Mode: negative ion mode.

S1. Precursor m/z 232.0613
70.0298;42.5[C3H4NO-]  70.9350;1.7  91.0553;6.8[C7H7-]  96.9932;8.9[C4HO3-]  114.0197;100.0[C4H4NO3-]  115.0232;1.6  117.0346;25.0[C8H5O-]  118.0664;1.5  134.0612;17.6[C8H8NO- loss of C4H2O3]  144.0820;1.8  146.0612;3.7  160.0767;2.3  188.0714;6.1[C11H10NO2- loss of CO2]  232.0609;2.1[C12H10NO4- precursor]
Annotation: Ion formula C12H10NO4-; adduct and structure open. Likely class: Carboxylic acids and derivatives. (p = 0.98). Collision energy 27.5.

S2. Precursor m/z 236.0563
71.0138;14.2[C3H3O2-]  115.0037;30.2[C4H3O4-]  119.0504;2.7  120.0455;100.0[C7H6NO-]  121.0294;26.0[C7H5O2-]  146.0609;2.5  147.0445;2.0  148.0766;10.5[C9H10NO- loss of C2O4]  164.0718;2.8  174.0559;15.1[C10H8NO2- loss of CH2O3]  192.0664;38.4[C10H10NO3- loss of CO2]  193.0700;1.8  218.0459;6.5[C11H8NO4- loss of H2O]  236.0562;59.5[C11H10NO5- precursor]
Annotation: Ion formula C11H10NO5-; adduct and structure open. Likely class: Carboxylic acids and derivatives. (p = 1.00). Collision energy 27.5.

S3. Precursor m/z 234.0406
59.0137;2.8  60.0172;1.0  90.0348;2.4  118.0299;17.3[C7H4NO-]  146.0247;10.9  147.0326;100.0[C8H5NO2-•]  148.0362;2.6  162.0197;3.8  164.0351;1.7  174.0195;40.8  190.0145;14.1  191.0225;2.0  234.0405;97.7[C11H8NO5- precursor]
Annotation: Ion formula C11H8NO5-; adduct and structure open. (p = 1.00). Collision energy 27.5.

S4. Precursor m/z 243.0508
59.0137;3.8  71.0139;2.7  87.0087;100.0[C3H3O3-]  93.0346;6.5[C6H5O-]  110.0247;2.9  111.0452;8.2[C6H7O2-]  112.9880;2.1  115.0035;2.1  129.0195;1.9  137.0244;2.4  142.9989;2.0  145.0142;3.6  173.0088;2.0  229.1105;13.4
Annotation: C10H11O7-; most likely C10H12O7 as [M-H]-. No structure assigned. (p = 0.93). Collision energy 27.5.
Ranked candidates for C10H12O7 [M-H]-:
- C=C(OC1CC(C(=O)O)=CC(O)C1O)C(=O)O: 0.43
- CC1(C(=O)O)OC2C=C(C(=O)O)CC(O)C2O1 (in silico): 0.05
- C=C(OC1C(O)CC=C(C(=O)O)C1O)C(=O)O: 0.04
- other: 0.48

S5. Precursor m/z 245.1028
58.0059;7.1  59.0138;16.9[C2H3O2-]  71.0137;10.4[C3H3O2-]  87.0087;18.1[C3H3O3-]  89.0245;8.3[C3H5O3-]  97.0659;14.7[C6H9O-]  99.0814;9.3[C6H11O-]  127.0764;100.0[C7H11O2-]  129.0925;6.4[C7H13O2-]  130.0875;6.3  137.0605;9.0[C8H9O2-]  139.0760;7.7[C8H11O2-]  155.0712;38.8[C8H11O3- loss of C3H6O3]  245.1028;6.5[C11H17O6- precursor]
Annotation: C11H17O6-; most likely C11H18O6 as [M-H]-. No structure assigned. (p = 0.98). Collision energy 27.5.

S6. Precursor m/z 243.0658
61.9882;5.2  69.0345;29.7[C4H5O-]  79.0190;9.6[C5H3O-]  95.0138;6.2[C5H3O2-]  97.0295;14.5[C5H5O2-]  107.0138;15.9  108.0217;61.5[C6H4O2-•]  123.0086;10.7  125.0245;27.1[C6H5O3-]  135.0088;66.1  152.0114;100.0[C7H4O4-•]  197.0606;5.1[C13H9O2- loss of CH2O2]  211.1339;18.5  243.0659;27.3[C14H11O4- precursor]
Annotation: Ion formula C14H11O4-; adduct and structure open. Likely class: Benzene and substituted derivatives. (p = 1.00). Collision energy 27.5.

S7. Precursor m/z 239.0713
59.0138;41.4[C2H3O2-]  87.0087;7.2[C3H3O3-]  91.0189;21.4  109.0295;4.4[C6H5O2-]  135.0087;24.4  148.0166;6.2  153.0194;4.3  161.0456;6.3  179.0560;37.6  195.0814;3.9[C14H11O- loss of CO2]  195.1390;5.5  197.0606;14.3[C13H9O2- loss of C2H2O]  224.0478;2.4  239.0712;100.0[C15H11O3- precursor]
Annotation: [M-H]- of C15H12O3: 7-Hydroxyflavanone, O=C1CC(c2ccccc2)Oc2cc(O)ccc21. (p = 0.96). Collision energy 27.5.
Ranked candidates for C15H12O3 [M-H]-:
- 7-Hydroxyflavanone, O=C1CC(c2ccccc2)Oc2cc(O)ccc21: 0.96
- other: 0.04

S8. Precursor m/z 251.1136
55.0188;9.9[C3H3O-]  59.0138;67.7[C2H3O2-]  71.0138;100.0[C3H3O2-]  73.0294;35.7[C3H5O2-]  83.0138;15.7[C4H3O2-]  85.0295;49.4[C4H5O2-]  89.0244;20.3[C3H5O3-]  95.0139;6.9[C5H3O2-]  99.0087;12.3[C4H3O3-]  101.0244;82.3[C4H5O3-]  113.0245;45.2[C5H5O3-]  159.0298;11.4  161.0454;53.8[C6H9O5- loss of C4H10O2]  251.1135;38.6[C10H19O7- precursor]
Annotation: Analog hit: a known compound | CCCCCOC1(CO)OCC(O)C(O)C1O | [M-H]- | delta +1.9793 | +O -CH2. So [M-H]- of C10H20O7. Collision energy 27.5.

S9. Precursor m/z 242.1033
59.0137;1.7  70.0298;1.7  71.0138;7.6[C3H3O2-]  88.0404;100.0[C3H6NO2-]  89.0437;1.4  96.9931;2.2  114.0196;9.1[C4H4NO3-]  115.0037;15.9[C4H3O4-]  126.0925;2.3  127.0764;10.5[C7H11O2-]  132.0302;67.4[C4H6NO4-]  198.1132;4.3[C10H16NO3- loss of CO2]  224.0937;1.7  242.1032;35.3[C11H16NO5- precursor]
Annotation: C11H16NO5-; most likely C11H17NO5 as [M-H]-. No structure assigned. (p = 0.99). Collision energy 27.5.
Ranked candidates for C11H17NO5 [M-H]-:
- CCCC=CCC(=O)NC(CC(=O)O)C(=O)O (in silico): 0.15
- other: 0.85

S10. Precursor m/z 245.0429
59.0138;17.7[C2H3O2-]  72.9930;36.5[C2HO3-]  78.9590;85.2[O3P-]  89.0243;9.0[C3H5O3-]  96.9695;8.9[H2O4P-]  101.0244;21.4[C4H5O3-]  119.0349;23.0[C4H7O4-]  152.9596;32.1  152.9958;72.7[C3H6O5P- loss of C3H8O3]  170.9700;48.4[C2H4O7P- loss of C4H10O]  171.0064;26.1[C3H8O6P- loss of C3H6O2]  208.9886;12.2  209.0668;10.6  245.0432;100.0[C6H14O8P- precursor]
Annotation: Ion formula C6H14O8P-; adduct and structure open. (p = 0.97). Collision energy 27.5.

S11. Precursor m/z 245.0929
58.0298;23.1[C2H4NO-]  70.0298;18.0[C3H4NO-]  72.0090;5.4[C2H2NO2-]  72.0453;4.9[C3H6NO-]  74.0247;100.0[C2H4NO2- glycinate]  98.0248;18.3[C4H4NO2-]  116.0354;30.7[C4H6NO3-]  116.0505;33.1[C8H6N-]  142.0661;7.2[C10H8N-]  159.0926;6.6[C10H11N2- loss of C3H2O3]  201.1019;5.0  201.1146;5.0  203.0824;92.4[C11H11N2O2- loss of C2H2O]  245.0929;97.3[C13H13N2O3- precursor]
Annotation: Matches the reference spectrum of N-Acetyltryptophan. Formula C13H14N2O3, ion [M-H]-, structure CC(=O)NC(Cc1c[nH]c2ccccc12)C(=O)O. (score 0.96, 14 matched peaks). Collision energy 27.5.

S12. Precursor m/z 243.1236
71.0502;3.3[C4H7O-]  97.0294;5.1[C5H5O2-]  99.0088;18.7[C4H3O3-]  110.0372;2.2  125.0971;6.4[C8H13O-]  142.0271;1.9  163.1129;8.5[C11H15O- loss of CH4O4]  181.1234;23.6[C11H17O2- loss of CH2O3]  199.1340;19.8[C11H19O3- loss of CO2]  207.1025;44.5[C12H15O3- loss of 2 H2O]  208.1051;1.9  225.1131;78.9[C12H17O4- loss of H2O]  226.1172;2.6  243.1235;100.0[C12H19O5- precursor]
Annotation: 4-Oxododecanedioic acid, C12H20O5, [M-H]-, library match (level 2). SMILES O=C(O)CCCCCCCC(=O)CCC(=O)O Lipid shorthand: FA 12:2;O3. Collision energy 27.5.

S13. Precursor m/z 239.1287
59.0138;8.3[C2H3O2-]  87.0086;1.1  161.0456;1.3  177.1281;2.7  179.0559;6.4  195.1389;100.0[C12H19O2- loss of CO2]  196.1420;4.4  239.1288;15.5[C13H19O4- precursor]
Annotation: C13H19O4-; most likely C13H20O4 as [M-H]-. No structure assigned. (p = 0.98). Collision energy 27.5.

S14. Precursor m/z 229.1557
57.0345;1.3[C3H5O-]  59.0136;1.6[C2H3O2-]  71.0136;1.5[C3H3O2-]  75.0087;1.2  112.9880;1.5  114.0558;1.6[C5H8NO2-]  114.0928;1.6[C6H12NO-]  115.0878;5.4[C5H11N2O-]  130.0874;31.7[C6H12NO2- loss of C5H9NO]  174.0563;2.1  185.1659;28.5[C10H21N2O- loss of CO2]  186.1698;1.5  202.0501;2.1  229.1558;100.0[C11H21N2O3- precursor]
Annotation: C11H21N2O3-; most likely C11H22N2O3 as [M-H]-. No structure assigned. (p = 0.97). Collision energy 27.5.
Ranked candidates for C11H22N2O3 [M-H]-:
- Valylleucine, CC(C)CC(NC(=O)C(N)C(C)C)C(=O)O: 0.19
- ValylIsoleucine, CCC(C)C(NC(=O)C(N)C(C)C)C(=O)O: 0.10
- other: 0.71

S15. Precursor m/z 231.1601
57.0344;1.2[C3H5O-]  59.0137;1.2[C2H3O2-]  127.1130;2.3[C8H15O-]  145.0866;0.6[C7H13O3- loss of C5H10O]  152.0352;1.4  155.1440;0.9[C10H19O- loss of C2H4O3]  162.0567;0.8  171.1026;3.4[C9H15O3- loss of C3H8O]  183.1385;0.5[C11H19O2- loss of CH4O2]  213.1495;4.9[C12H21O3- loss of H2O]  229.1442;2.6  231.1599;100.0[C12H23O4- precursor]
Annotation: C12H23O4-; most likely C12H24O4 as [M-H]-. No structure assigned. (p = 0.98). Collision energy 27.5.
Ranked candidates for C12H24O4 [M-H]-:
- 9,10-dihydroxydodecanoic acid, CCC(O)C(O)CCCCCCCC(=O)O: 0.22
- O=C(O)CCCCCCCC(O)CCCO (in silico): 0.13
- 9,11-dihydroxydodecanoic acid, CC(O)CC(O)CCCCCCCC(=O)O: 0.08
- other: 0.57

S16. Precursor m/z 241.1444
57.0345;5.0[C3H5O-]  59.0138;7.1[C2H3O2-]  61.9883;3.8  69.0345;2.8  69.9552;2.8  71.0137;2.5  101.0244;6.9[C4H5O3-]  111.0815;9.6[C7H11O-]  165.1284;100.0[C11H17O- loss of C2H4O3]  166.1311;3.5  181.0732;8.0  197.1552;3.3  209.1179;8.9[C12H17O3- loss of CH4O]  241.1439;3.3[C13H21O4- precursor]
Annotation: C13H21O4-; most likely C13H22O4 as [M-H]-. No structure assigned. (p = 0.96). Collision energy 27.5.

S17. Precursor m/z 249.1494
59.0137;20.2[C2H3O2-]  68.9957;5.3  69.0346;28.3[C4H5O-]  88.0404;7.8  112.9856;10.7  132.0304;9.2  193.1228;6.5[C12H17O2- loss of C3H4O]  204.0426;19.2  205.1231;7.6[C13H17O2- loss of C2H4O]  205.1596;9.4[C14H21O- loss of CO2]  219.0663;7.0  221.1546;14.0[C14H21O2- loss of CO]  231.1388;27.0[C15H19O2- loss of H2O]  249.1495;100.0[C15H21O3- precursor]
Annotation: Ion formula C15H21O3-; adduct and structure open. (p = 1.00). Collision energy 27.5.

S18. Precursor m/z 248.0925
72.0454;5.6[C3H6NO-]  82.0298;100.0[C4H4NO-]  83.0333;1.0  91.0553;5.8[C7H7-]  96.9601;1.5  98.0246;9.7[C4H4NO2-]  100.0404;52.8[C4H6NO2-]  176.1079;1.7  202.0872;18.5[C12H12NO2- loss of CH2O2]  248.0925;45.7[C13H14NO4- precursor]
Annotation: Ion formula C13H14NO4-; adduct and structure open. (p = 1.00). Collision energy 27.5.

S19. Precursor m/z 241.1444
57.0345;4.8[C3H5O-]  59.0139;7.5[C2H3O2-]  61.9883;3.5  68.9982;3.3  69.0345;2.9  71.0138;3.2  101.0243;5.3[C4H5O3-]  111.0815;9.2[C7H11O-]  165.1283;100.0[C11H17O- loss of C2H4O3]  166.1315;5.4  181.0726;10.0  191.1075;2.8  209.1180;8.3[C12H17O3- loss of CH4O]  241.1455;3.4[C13H21O4- precursor]
Annotation: C13H21O4-; most likely C13H22O4 as [M-H]-. No structure assigned. (p = 0.95). Collision energy 27.5.

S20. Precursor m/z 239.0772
59.0138;100.0[C2H3O2-]  71.0137;4.9[C3H3O2-]  75.0088;7.0[C2H3O3-]  85.0296;6.8[C4H5O2-]  87.0088;15.1[C3H3O3-]  99.0087;3.6  101.0244;3.1  117.0192;3.2  131.0347;3.1  161.0456;15.3[C6H9O5- loss of C2H6O3]  165.0403;18.3[C5H9O6- loss of C3H6O2]  179.0561;73.7[C6H11O6- loss of C2H4O2]  221.0664;4.4[C8H13O7- loss of H2O]  239.0767;9.6[C8H15O8- precursor]
Annotation: Ion formula C8H15O8-; adduct and structure open. (p = 1.00). Collision energy 27.5.

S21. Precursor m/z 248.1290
59.0137;1.2  119.0537;3.8  122.0372;1.1  135.0451;2.7  147.0450;4.1[C9H7O2-]  160.0407;1.7  174.0559;5.2[C10H8NO2- loss of C4H10O]  175.0637;100.0[C10H9NO2-•]  176.0675;3.4  204.1027;93.2[C12H14NO2- loss of C2H4O]  205.1060;3.9  219.0896;3.7  248.1290;44.2[C14H18NO3- precursor]
Annotation: Best ion formula, uncertain: C14H18NO3-. (p = 0.89). Collision energy 27.5.

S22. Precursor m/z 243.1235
71.0502;2.7[C4H7O-]  97.0294;2.9[C5H5O2-]  99.0088;15.7[C4H3O3-]  110.0373;1.3  125.0972;4.7[C8H13O-]  155.1449;1.3[C10H19O- loss of C2O4]  163.1128;5.5[C11H15O- loss of CH4O4]  181.1233;16.2[C11H17O2- loss of CH2O3]  199.1338;10.7[C11H19O3- loss of CO2]  207.1025;30.9[C12H15O3- loss of 2 H2O]  208.1062;1.6  225.1131;56.6[C12H17O4- loss of H2O]  226.1170;2.1  243.1235;100.0[C12H19O5- precursor]
Annotation: Level 2: 4-Oxododecanedioic acid | C12H20O5 | [M-H]- | C(CCCCCCC(=O)O)C(=O)CCC(=O)O In shorthand, FA 12:2;O3. Collision energy 27.5.

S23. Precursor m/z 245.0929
58.0297;24.9[C2H4NO-]  70.0297;15.0[C3H4NO-]  72.0090;4.4[C2H2NO2-]  72.0453;5.3[C3H6NO-]  74.0247;93.5[C2H4NO2- glycinate]  98.0248;21.1[C4H4NO2-]  116.0354;30.7[C4H6NO3-]  116.0505;31.6[C8H6N-]  142.0665;8.9[C10H8N-]  159.0929;7.6[C10H11N2- loss of C3H2O3]  201.1036;6.8[C12H13N2O- loss of CO2]  203.0825;86.5[C11H11N2O2- loss of C2H2O]  204.0862;4.7  245.0929;100.0[C13H13N2O3- precursor]
Annotation: Level 2: N-Acetyltryptophan | C13H14N2O3 | [M-H]- | CC(=O)NC(Cc1c[nH]c2ccccc12)C(=O)O. Collision energy 27.5.

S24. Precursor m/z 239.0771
58.0298;2.1  59.0138;100.0[C2H3O2-]  71.0138;2.4  73.0294;1.4  85.0296;2.4  87.0088;14.6[C3H3O3-]  99.0085;3.9  101.0245;2.1  117.0193;3.7  125.0248;2.0  138.0560;1.7  161.0454;15.4[C6H9O5- loss of C2H6O3]  179.0560;75.3[C6H11O6- loss of C2H4O2]  239.0780;2.6[C8H15O8- precursor]
Annotation: Ion formula C8H15O8-; adduct and structure open. (p = 1.00). Collision energy 27.5.

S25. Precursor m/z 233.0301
57.0345;11.9[C3H5O-]  59.0138;100.0[C2H3O2-]  67.0188;5.0[C4H3O-]  71.0138;48.8[C3H3O2-]  73.0295;7.8[C3H5O2-]  83.0137;11.6[C4H3O2-]  85.0295;7.6[C4H5O2-]  93.0345;5.0[C6H5O-]  99.0088;24.1[C4H3O3-]  101.0247;2.9  111.0087;18.2[C5H3O3-]  129.0194;23.5[C5H5O4-]  173.0089;4.8[C6H5O6- loss of C2H4O2]  173.0455;10.5
Annotation: C8H9O8-; most likely C8H10O8 as [M-H]-. No structure assigned. (p = 0.98). Collision energy 27.5.

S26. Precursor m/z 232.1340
59.0138;9.0[C2H3O2-]  70.0297;9.2[C3H4NO-]  93.0346;1.8  96.9930;1.0  114.0196;17.3  117.0346;5.3[C8H5O-]  134.0611;3.2  135.0452;4.2[C8H7O2- loss of C6H11N]  147.0326;2.7  162.0560;100.0[C9H8NO2- loss of C5H10]  163.0598;2.9  173.0458;2.6  188.0712;1.7  232.1341;5.9[C14H18NO2- precursor]
Annotation: C14H18NO2-; most likely C14H19NO2 as [M-H]-. No structure assigned. (p = 0.81). Collision energy 27.5.

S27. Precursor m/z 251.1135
55.0187;8.3[C3H3O-]  59.0138;82.6[C2H3O2-]  71.0138;100.0[C3H3O2-]  73.0294;35.9[C3H5O2-]  83.0139;17.6[C4H3O2-]  85.0295;46.0[C4H5O2-]  89.0244;24.4[C3H5O3-]  95.0139;7.5[C5H3O2-]  99.0088;14.2[C4H3O3-]  101.0244;94.3[C4H5O3-]  113.0244;44.3[C5H5O3-]  159.0298;8.2  161.0455;57.6[C6H9O5- loss of C4H10O2]  251.1134;49.7[C10H19O7- precursor]
Annotation: Level 3: related to the [M-H]- ion of a known compound, CCCCCOC1(CO)OCC(O)C(O)C1O, with +O -CH2 (+1.9793 Da). So [M-H]- of C10H20O7. Collision energy 27.5.

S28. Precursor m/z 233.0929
59.0138;89.8[C2H3O2-]  71.0138;9.6[C3H3O2-]  87.0088;8.8[C3H3O3-]  88.0404;10.8[C3H6NO2-]  93.0346;17.2[C6H5O-]  100.0404;27.7[C4H6NO2-]  117.0193;20.7  131.0375;19.3[C8H5NO-•]  132.0455;39.8[C8H6NO-]  144.0455;25.8[C9H6NO- loss of C3H7NO2]  158.0612;19.9[C10H8NO- loss of C2H5NO2]  171.0927;9.2[C11H11N2- loss of CH2O3]  173.0453;18.8  233.0927;100.0[C12H13N2O3- precursor]
Annotation: Best ion formula, uncertain: C12H13N2O3-. (p = 0.90). Collision energy 27.5.

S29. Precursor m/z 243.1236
57.0344;7.2[C3H5O-]  59.0137;2.8  71.0502;13.7[C4H7O-]  85.0658;8.3[C5H9O-]  111.0814;3.6  125.0970;6.7[C8H13O-]  153.1283;3.6  181.1232;17.3[C11H17O2- loss of CH2O3]  197.1178;3.7  199.1339;100.0[C11H19O3- loss of CO2]  200.1374;3.1  216.0297;7.3  225.1128;5.3[C12H17O4- loss of H2O]  243.1235;60.0[C12H19O5- precursor]
Annotation: C12H19O5-; most likely C12H20O5 as [M-H]-. No structure assigned. (p = 0.99). Collision energy 27.5.

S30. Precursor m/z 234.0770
59.0137;5.2[C2H3O2-]  93.0346;1.0  98.0247;1.7  106.0423;1.1  114.0197;1.7  119.0502;100.0[C8H7O-]  120.0536;2.5  133.0659;1.2  162.0924;2.3  234.0770;3.7[C12H12NO4- precursor]
Annotation: C12H12NO4-; most likely C12H13NO4 as [M-H]-. No structure assigned. (p = 0.78). Collision energy 27.5.
Ranked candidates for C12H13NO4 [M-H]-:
- p-coumaroyl-d-alanine, CC(NC(=O)C=Cc1ccc(O)cc1)C(=O)O: 0.09
- C=Cc1cccc(OC(=O)N(C)CC(=O)O)c1 (in silico): 0.05
- 3-(1,3-benzodioxol-5-yl)-N-(2-hydroxyethyl)prop-2-enamide, O=C(C=Cc1ccc2c(c1)OCO2)NCCO: 0.05
- other: 0.81

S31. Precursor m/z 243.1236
59.0138;100.0[C2H3O2-]  99.0817;2.6  107.0502;4.0[C7H7O-]  113.0613;1.8  125.0608;3.6  139.1127;20.8[C9H15O-]  155.0714;14.0[C8H11O3- loss of C4H8O2]  163.1131;3.2  181.1233;35.5[C11H17O2- loss of CH2O3]  182.1268;2.3  183.1026;24.4[C10H15O3- loss of C2H4O2]  199.1339;11.5[C11H19O3- loss of CO2]  225.1133;8.8[C12H17O4- loss of H2O]  243.1235;82.4[C12H19O5- precursor]
Annotation: Ion formula C12H19O5-; adduct and structure open. (p = 1.00). Collision energy 27.5.

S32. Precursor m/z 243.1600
61.9882;1.7  183.1389;8.1[C11H19O2- loss of C2H4O2]  193.1229;1.9  211.1338;100.0[C12H19O3- loss of CH4O]  212.1378;3.9
Annotation: C13H23O4-; most likely C13H24O4 as [M-H]-. No structure assigned. (p = 0.98). Collision energy 27.5.
Ranked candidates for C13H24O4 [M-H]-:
- 12-methoxy-12-oxododecanoic acid, COC(=O)CCCCCCCCCCC(=O)O: 0.20
- other: 0.80

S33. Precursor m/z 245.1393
59.0138;31.4[C2H3O2-]  165.1286;4.7[C11H17O- loss of CH4O4]  183.1389;32.0[C11H19O2- loss of CH2O3]  184.1430;1.1  185.1181;100.0[C10H17O3- loss of C2H4O2]  186.1217;3.3  227.1286;12.4[C12H19O4- loss of H2O]  245.1391;74.4[C12H21O5- precursor]
Annotation: Ion formula C12H21O5-; adduct and structure open. (p = 1.00). Collision energy 27.5.

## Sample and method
Study organism: Erythrina variegata
Acquired on: Q Exactive
Title: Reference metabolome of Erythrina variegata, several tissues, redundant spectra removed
